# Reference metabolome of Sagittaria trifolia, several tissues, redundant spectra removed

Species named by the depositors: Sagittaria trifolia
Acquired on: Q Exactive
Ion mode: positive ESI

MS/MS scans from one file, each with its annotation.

{"Title": "F1", "Pepmass": 325.0822, "Ce": 27.5, "PrecursorCharge": "1+", "mz": [293.056, 283.072, 297.087, 237.066, 110.060, 209.071, 265.061, 325.082, 254.068, 269.092, 137.047, 253.061, 226.073, 238.073], "intensity": [1.00, 0.96, 0.75, 0.51, 0.50, 0.41, 0.31, 0.28, 0.18, 0.17, 0.16, 0.16, 0.14, 0.13], "ion": ["C16H9N2O4+", "C15H11N2O4+", "C16H13N2O4+", "C14H9N2O2+", "", "C13H9N2O+", "C15H9N2O3+", "C17H13N2O5+ precursor", "C14H10N2O3+•", "C15H13N2O3+", "C7H7NO2+•", "C14H9N2O3+", "C13H10N2O2+•", "C14H10N2O2+•"]}
Annotation: Likely formula C17H12N2O5 ([M+H]+, ion C17H13N2O5+). Estimated probability 0.73.

{"Title": "F2", "Pepmass": 325.2012, "Ce": 27.5, "PrecursorCharge": "1+", "mz": [81.071, 109.065, 289.180, 79.055, 67.055, 97.065, 307.191, 91.055, 93.070, 105.070, 133.101, 119.086, 107.086, 135.081], "intensity": [1.00, 0.92, 0.42, 0.30, 0.15, 0.15, 0.13, 0.13, 0.12, 0.12, 0.11, 0.10, 0.10, 0.10], "ion": ["C6H9+", "C7H9O+", "C18H25O3+", "C6H7+", "C5H7+", "C6H9O+", "C18H27O4+", "C7H7+", "C7H9+", "C8H9+", "C10H13+", "C9H11+", "C8H11+", "C9H11O+"]}
Annotation: The ion is C18H29O5+. Estimated probability 1.00.

{"Title": "F3", "Pepmass": 325.2012, "Ce": 27.5, "PrecursorCharge": "1+", "mz": [289.180, 271.169, 97.065, 79.055, 233.154, 57.034, 159.081, 307.190, 67.055, 325.201, 125.060, 81.071, 55.055, 93.071], "intensity": [1.00, 0.54, 0.53, 0.46, 0.45, 0.45, 0.44, 0.40, 0.33, 0.31, 0.28, 0.28, 0.27, 0.26], "ion": ["C18H25O3+", "C18H23O2+", "C6H9O+", "C6H7+", "C15H21O2+", "C3H5O+", "C11H11O+", "C18H27O4+", "C5H7+", "C18H29O5+ precursor", "C7H9O2+", "C6H9+", "C4H7+", "C7H9+"]}
Annotation: Formula only (level 4): ion C18H29O5+; adduct uncertain.

{"Title": "F4", "Pepmass": 325.2373, "Ce": 27.5, "PrecursorCharge": "1+", "mz": [307.227, 165.128, 289.216, 109.065, 81.071, 261.222, 71.086, 99.081, 95.086, 69.071, 67.055, 93.070, 181.159, 55.055], "intensity": [1.00, 0.45, 0.44, 0.23, 0.22, 0.20, 0.20, 0.18, 0.17, 0.14, 0.13, 0.13, 0.13, 0.12], "ion": ["C19H31O3+", "C11H17O+", "C19H29O2+", "C7H9O+", "C6H9+", "C18H29O+", "C5H11+", "C6H11O+", "C7H11+", "C5H9+", "C5H7+", "C7H9+", "C12H21O+", "C4H7+"]}
Annotation: Likely formula C19H32O4 ([M+H]+, ion C19H33O4+). Estimated probability 0.95.

{"Title": "F5", "Pepmass": 325.2374, "Ce": 27.5, "PrecursorCharge": "1+", "mz": [307.227, 109.102, 289.216, 165.127, 81.071, 109.065, 71.086, 67.055, 69.071, 99.081, 261.222, 95.086, 93.070, 107.086], "intensity": [1.00, 0.49, 0.47, 0.45, 0.27, 0.27, 0.25, 0.24, 0.24, 0.19, 0.19, 0.18, 0.18, 0.17], "ion": ["C19H31O3+", "C8H13+", "C19H29O2+", "C11H17O+", "C6H9+", "C7H9O+", "C5H11+", "C5H7+", "C5H9+", "C6H11O+", "C18H29O+", "C7H11+", "C7H9+", "C8H11+"]}
Annotation: Likely formula C19H32O4 ([M+H]+, ion C19H33O4+). Estimated probability 0.92.

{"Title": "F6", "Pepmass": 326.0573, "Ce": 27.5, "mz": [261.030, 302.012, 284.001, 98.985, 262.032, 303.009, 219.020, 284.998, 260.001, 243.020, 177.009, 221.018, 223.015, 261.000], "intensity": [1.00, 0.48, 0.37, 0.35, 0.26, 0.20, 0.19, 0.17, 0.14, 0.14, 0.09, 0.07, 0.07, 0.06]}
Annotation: Not annotated.

{"Title": "F7", "Pepmass": 328.2482, "Ce": 27.5, "PrecursorCharge": "1+", "mz": [107.086, 189.112, 97.102, 98.985, 275.201, 125.096, 55.055, 83.086, 79.055, 69.071, 81.071, 67.055, 105.070, 93.070], "intensity": [1.00, 0.98, 0.96, 0.94, 0.86, 0.79, 0.70, 0.52, 0.32, 0.29, 0.21, 0.21, 0.16, 0.16], "ion": ["C8H11+", "C9H17O4+", "C7H13+", "", "C18H27O2+", "C8H13O+", "C4H7+", "C6H11+", "C6H7+", "C5H9+", "C6H9+", "C5H7+", "C8H9+", "C7H9+"]}
Annotation: The ion is C18H34NO4+. Estimated probability 0.93.

{"Title": "F8", "Pepmass": 329.2224, "Ce": 27.5, "PrecursorCharge": "1+", "mz": [143.049, 86.097, 115.055, 98.985, 329.222, 245.165, 228.138, 57.071, 89.039, 187.181, 170.154, 213.160, 144.053, 65.039], "intensity": [1.00, 0.45, 0.32, 0.31, 0.28, 0.28, 0.15, 0.12, 0.10, 0.08, 0.06, 0.05, 0.03, 0.03], "ion": ["C10H7O+", "C5H12N+", "C9H7+", "", "C20H29N2O2+ precursor", "C15H21N2O+", "C15H18NO+", "C4H9+", "C7H5+", "C10H23N2O+", "C10H20NO+", "C11H21N2O2+", "", ""]}
Annotation: Tentative composition C20H29N2O2+. Estimated probability 0.64.

{"Title": "F9", "Pepmass": 330.1548, "Ce": 27.5, "PrecursorCharge": "1+", "mz": [137.096, 98.985, 165.091, 84.045, 109.102, 102.055, 67.055, 266.138, 130.050, 155.107, 201.112, 312.144, 330.156, 81.071], "intensity": [1.00, 0.89, 0.74, 0.55, 0.50, 0.27, 0.20, 0.19, 0.17, 0.14, 0.13, 0.12, 0.12, 0.11], "ion": ["C9H13O+", "", "C10H13O2+", "C4H6NO+", "C8H13+", "C4H8NO2+", "C5H7+", "C14H20NO4+", "C5H8NO3+", "C9H15O2+", "C10H17O4+", "C15H22NO6+", "C15H24NO7+ precursor", "C6H9+"]}
Annotation: Likely formula C15H23NO7 ([M+H]+, ion C15H24NO7+). Estimated probability 0.92.

{"Title": "F10", "Pepmass": 330.2641, "Ce": 27.5, "PrecursorCharge": "1+", "mz": [67.055, 173.117, 109.102, 81.071, 98.985, 155.107, 55.055, 93.071, 95.086, 79.055, 277.216, 69.071, 83.086, 57.034], "intensity": [1.00, 0.96, 0.69, 0.67, 0.33, 0.31, 0.31, 0.28, 0.28, 0.26, 0.25, 0.22, 0.20, 0.20], "ion": ["C5H7+", "C9H17O3+", "C8H13+", "C6H9+", "", "C9H15O2+", "C4H7+", "C7H9+", "C7H11+", "C6H7+", "C18H29O2+", "C5H9+", "C6H11+", "C3H5O+"]}
Annotation: Likely formula C18H32O4 ([M+NH4]+, ion C18H36NO4+). Estimated probability 0.97.

{"Title": "F11", "Pepmass": 330.2642, "Ce": 27.5, "PrecursorCharge": "1+", "mz": [67.055, 81.071, 109.102, 277.216, 173.117, 95.086, 55.055, 93.070, 69.071, 79.055, 295.227, 155.106, 91.055, 83.086], "intensity": [1.00, 0.93, 0.54, 0.50, 0.48, 0.47, 0.45, 0.42, 0.40, 0.36, 0.32, 0.30, 0.26, 0.25], "ion": ["C5H7+", "C6H9+", "C8H13+", "C18H29O2+", "C9H17O3+", "C7H11+", "C4H7+", "C7H9+", "C5H9+", "C6H7+", "C18H31O3+", "C9H15O2+", "C7H7+", "C6H11+"]}
Annotation: Likely formula C18H32O4 ([M+NH4]+, ion C18H36NO4+). Estimated probability 0.98.

{"Title": "F12", "Pepmass": 330.3366, "Ce": 27.5, "PrecursorCharge": "1+", "mz": [330.336, 88.076, 70.066, 106.087, 57.071, 312.326, 102.092, 71.086, 98.985, 58.066, 85.102, 286.310, 62.061, 268.300], "intensity": [1.00, 0.14, 0.12, 0.09, 0.06, 0.06, 0.04, 0.03, 0.02, 0.01, 0.01, 0.01, 0.01, 0.01], "ion": ["C20H44NO2+ precursor", "", "", "", "C4H9+", "C20H42NO+", "", "C5H11+", "", "", "C6H13+", "C18H40NO+", "", "C18H38N+"]}
Annotation: The ion is C20H44NO2+. Estimated probability 1.00.

{"Title": "F13", "Pepmass": 331.1365, "Ce": 27.5, "PrecursorCharge": "1+", "mz": [98.985, 331.137, 169.084, 185.042, 176.989, 174.992, 151.073, 100.989, 282.077], "intensity": [1.00, 0.92, 0.64, 0.17, 0.09, 0.05, 0.04, 0.02, 0.02], "ion": ["", "C13H24NaO8+ precursor", "C7H14NaO3+", "C6H10NaO5+", "", "", "", "", ""]}
Annotation: Likely formula C13H24O8 ([M+Na]+, ion C13H24NaO8+). Estimated probability 0.97.

{"Title": "F14", "Pepmass": 331.2380, "Ce": 27.5, "PrecursorCharge": "1+", "mz": [145.065, 86.097, 331.238, 247.181, 117.070, 230.154, 91.055, 57.071, 115.055, 98.985, 170.154, 187.180, 146.068, 213.160], "intensity": [1.00, 0.62, 0.42, 0.40, 0.31, 0.21, 0.20, 0.15, 0.15, 0.12, 0.09, 0.08, 0.04, 0.04], "ion": ["C10H9O+", "C5H12N+", "C20H31N2O2+ precursor", "C15H23N2O+", "C9H9+", "C15H20NO+", "C7H7+", "C4H9+", "C9H7+", "", "C10H20NO+", "C10H23N2O+", "", ""]}
Annotation: Likely formula C20H30N2O2 ([M+H]+, ion C20H31N2O2+). Estimated probability 0.78.

{"Title": "F15", "Pepmass": 332.3159, "Ce": 27.5, "PrecursorCharge": "1+", "mz": [332.316, 88.076, 284.295, 56.050, 74.061, 57.071, 118.086, 122.081, 98.985, 58.066, 71.086, 60.045, 314.305, 85.102], "intensity": [1.00, 0.35, 0.31, 0.11, 0.09, 0.07, 0.06, 0.06, 0.05, 0.05, 0.04, 0.02, 0.02, 0.02], "ion": ["C19H42NO3+ precursor", "C4H10NO+", "C18H38NO+", "C3H6N+", "C3H8NO+", "C4H9+", "C5H12NO2+", "C4H12NO3+", "", "C3H8N+", "C5H11+", "C2H6NO+", "C19H40NO2+", "C6H13+"]}
Annotation: The ion is C19H42NO3+. Estimated probability 0.97.
Structure candidates for C19H42NO3 [M]+, most likely first: CCCCCCCCCCCCCCC[N+](O)(CCO)CCO (in silico) 0.14; something else 0.86

{"Title": "F16", "Pepmass": 333.1446, "Ce": 27.5, "PrecursorCharge": "1+", "mz": [255.113, 301.118, 227.118, 283.108, 241.097, 240.089, 212.092, 210.091, 199.123, 256.116, 257.129, 302.121, 211.087, 98.984], "intensity": [1.00, 0.71, 0.24, 0.19, 0.16, 0.10, 0.08, 0.07, 0.06, 0.06, 0.05, 0.05, 0.04, 0.04], "ion": ["C15H15N2O2+", "C16H17N2O4+", "C14H15N2O+", "C16H15N2O3+", "C14H13N2O2+", "C14H12N2O2+•", "C10H14NO4+", "C14H12NO+", "C13H15N2+", "", "C15H17N2O2+", "", "", ""]}
Annotation: Likely formula C17H20N2O5 ([M+H]+, ion C17H21N2O5+). Estimated probability 0.97.

{"Title": "F17", "Pepmass": 333.1907, "Ce": 27.5, "PrecursorCharge": "1+", "mz": [107.086, 98.985, 135.117, 231.065, 93.070, 213.054, 95.086, 91.055, 153.127, 81.070, 79.055, 176.989, 85.029, 105.070], "intensity": [1.00, 0.93, 0.73, 0.71, 0.67, 0.64, 0.23, 0.19, 0.15, 0.14, 0.13, 0.12, 0.09, 0.09], "ion": ["C8H11+", "", "C10H15+", "", "C7H9+", "", "C7H11+", "C7H7+", "C10H17O+", "C6H9+", "C6H7+", "", "C4H5O2+", "C8H9+"]}
Annotation: The ion is C16H29O7+. Estimated probability 0.99.

{"Title": "F18", "Pepmass": 333.1910, "Ce": 27.5, "PrecursorCharge": "1+", "mz": [153.127, 98.985, 85.029, 171.138, 113.096, 95.086, 127.112, 301.118, 69.034, 97.029, 71.050, 135.117, 109.102, 127.039], "intensity": [1.00, 0.88, 0.79, 0.60, 0.58, 0.52, 0.50, 0.34, 0.32, 0.29, 0.26, 0.20, 0.19, 0.17], "ion": ["C10H17O+", "", "C4H5O2+", "C10H19O2+", "C7H13O+", "C7H11+", "C8H15O+", "", "C4H5O+", "C5H5O2+", "C4H7O+", "C10H15+", "C8H13+", "C6H7O3+"]}
Annotation: The ion is C16H29O7+. Estimated probability 1.00.

{"Title": "F19", "Pepmass": 333.2039, "Ce": 27.5, "PrecursorCharge": "1+", "mz": [333.204, 315.193, 98.985, 195.100, 81.071, 105.070, 93.070, 119.086, 229.009, 67.055, 133.102, 69.071, 107.086, 147.117], "intensity": [1.00, 0.06, 0.03, 0.03, 0.02, 0.02, 0.01, 0.01, 0.01, 0.01, 0.01, 0.01, 0.01, 0.01], "ion": ["C18H30NaO4+ precursor", "C18H28NaO3+", "", "C9H16NaO3+", "C6H9+", "C8H9+", "C7H9+", "C9H11+", "", "C5H7+", "C10H13+", "C5H9+", "C8H11+", "C11H15+"]}
Annotation: Likely formula C18H30O4 ([M+Na]+, ion C18H30NaO4+). Estimated probability 0.95.

{"Title": "F20", "Pepmass": 333.2062, "Ce": 27.5, "PrecursorCharge": "1+", "mz": [219.138, 125.060, 333.205, 173.133, 81.071, 201.128, 79.055, 297.184, 315.196, 95.086, 105.070, 109.102, 131.086, 71.050], "intensity": [1.00, 0.91, 0.72, 0.51, 0.33, 0.32, 0.32, 0.29, 0.28, 0.28, 0.24, 0.22, 0.21, 0.20], "ion": ["C14H19O2+", "C7H9O2+", "C20H29O4+ precursor", "C13H17+", "C6H9+", "C14H17O+", "C6H7+", "C20H25O2+", "C20H27O3+", "C7H11+", "C8H9+", "C8H13+", "C10H11+", "C4H7O+"]}
Annotation: The ion is C20H29O4+. Estimated probability 1.00.
